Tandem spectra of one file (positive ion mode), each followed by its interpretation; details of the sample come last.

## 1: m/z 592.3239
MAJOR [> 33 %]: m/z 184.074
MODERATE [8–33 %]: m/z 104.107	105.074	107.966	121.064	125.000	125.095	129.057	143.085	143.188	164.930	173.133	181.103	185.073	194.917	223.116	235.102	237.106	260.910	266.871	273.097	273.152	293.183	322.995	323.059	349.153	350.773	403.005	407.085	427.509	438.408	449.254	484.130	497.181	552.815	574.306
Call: The ion is C28H51NO10P+. Confidence 0.90. Observed at 4.6 min.
Assigned peaks: 273.152 = C20H19N+•; 273.097 = C12H17O7+; 223.116 = C9H19O6+; 173.133 = C13H17+; 143.085 = C11H11+; 125.095 = C8H13O+; 125.000 = C2H6O4P+; 121.064 = C8H9O+; 104.107 = C5H14NO+
Chance of each structure for C28H50NO10P [M+H]+: 2-(prostaglandin H2)-glycero-3-phosphocholine, CCCCCC(O)C=CC1C2CC(OO2)C1CC=CCCCC(=O)OC(CO)COP(=O)([O-])OCC[N+](C)(C)C 37%; 2-(prostaglandin E2)-glycero-3-phosphocholine, CCCCCC(O)C=CC1C(O)CC(=O)C1CC=CCCCC(=O)OC(CO)COP(=O)([O-])OCC[N+](C)(C)C 33%; other 30%

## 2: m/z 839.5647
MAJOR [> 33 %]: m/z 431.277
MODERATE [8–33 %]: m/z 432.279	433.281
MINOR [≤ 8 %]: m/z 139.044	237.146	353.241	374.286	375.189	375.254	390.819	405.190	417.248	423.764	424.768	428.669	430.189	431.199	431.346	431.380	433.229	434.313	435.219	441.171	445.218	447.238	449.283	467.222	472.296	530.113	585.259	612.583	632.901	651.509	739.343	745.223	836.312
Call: The ion is C48H80NaO10+. Confidence 1.00. Observed at 5.3 min.
Assigned peaks: 433.281 = C22H41O8+

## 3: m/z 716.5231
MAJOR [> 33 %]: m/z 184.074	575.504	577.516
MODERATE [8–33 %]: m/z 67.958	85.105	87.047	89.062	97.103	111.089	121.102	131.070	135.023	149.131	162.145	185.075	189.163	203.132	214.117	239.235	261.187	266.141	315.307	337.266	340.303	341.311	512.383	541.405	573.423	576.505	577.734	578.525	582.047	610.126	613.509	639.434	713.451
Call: The ion is C39H75NO8P+. Likely class: Glycerophospholipids. Confidence 0.99. Observed at 10.1 min.
Assigned peaks: 639.434 = C36H64O7P+ loss of C3H11NO; 577.516 = C37H69O4+; 575.504 = C37H67O4+; 203.132 = C13H17NO+•; 189.163 = C14H21+; 131.070 = C6H11O3+; 121.102 = C9H13+

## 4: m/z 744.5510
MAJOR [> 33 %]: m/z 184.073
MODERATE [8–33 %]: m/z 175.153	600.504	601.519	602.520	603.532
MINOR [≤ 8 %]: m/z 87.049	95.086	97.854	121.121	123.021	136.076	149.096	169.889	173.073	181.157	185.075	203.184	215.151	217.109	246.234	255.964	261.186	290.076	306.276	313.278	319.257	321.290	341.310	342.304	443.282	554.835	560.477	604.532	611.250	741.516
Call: The ion is C41H79NO8P+. Confidence 0.91. Observed at 10.3 min.
Assigned peaks: 604.532 = C38H70NO4+; 603.532 = C39H71O4+; 601.519 = C39H69O4+; 560.477 = C32H67NO4P+; 261.186 = C17H25O2+; 149.096 = C10H13O+; 136.076 = C8H10NO+; 123.021 = C3H8O3P+; 95.086 = C7H11+

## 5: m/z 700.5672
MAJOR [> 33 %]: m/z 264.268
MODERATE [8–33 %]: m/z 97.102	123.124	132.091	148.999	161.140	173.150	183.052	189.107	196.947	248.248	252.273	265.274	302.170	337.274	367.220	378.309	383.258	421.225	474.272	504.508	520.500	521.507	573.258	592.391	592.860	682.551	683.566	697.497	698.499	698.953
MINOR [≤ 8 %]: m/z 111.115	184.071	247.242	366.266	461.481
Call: Head-group and chain ions give hexosylceramide: HexCer 18:1;O2/16:0, C40H77NO8, [M+H]+. Double-bond positions are not determined. Observed at 11.1 min.
Assigned peaks: 521.507 = C38H65+; 520.500 = C38H64+•; 383.258 = C25H35O3+; 366.266 = C21H36NO4+; 337.274 = C21H37O3+; 264.268 = C18H34N+; 247.242 = C18H31+

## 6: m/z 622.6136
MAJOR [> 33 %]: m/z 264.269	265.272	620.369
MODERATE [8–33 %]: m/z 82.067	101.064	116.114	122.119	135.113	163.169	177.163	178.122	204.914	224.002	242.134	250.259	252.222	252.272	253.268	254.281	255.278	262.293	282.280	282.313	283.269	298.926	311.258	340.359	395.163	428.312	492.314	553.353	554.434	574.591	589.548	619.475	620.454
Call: Head-group and chain ions give ceramide: Cer 18:1;O2/22:0, C40H79NO3, [M+H]+. Observed at 11.9 min.
Assigned peaks: 574.591 = C39H76NO+ loss of CH4O2; 340.359 = C22H46NO+; 311.258 = C19H35O3+; 282.280 = C18H36NO+; 264.269 = C18H34N+; 178.122 = C11H16NO+; 177.163 = C13H21+

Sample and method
Source: Mus musculus
Acquired on: maXis
Method: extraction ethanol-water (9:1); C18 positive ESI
Health: healthy
Sex: female
Extract: ethanol-water (9:1)
Genotype: specific pathogen free
Study: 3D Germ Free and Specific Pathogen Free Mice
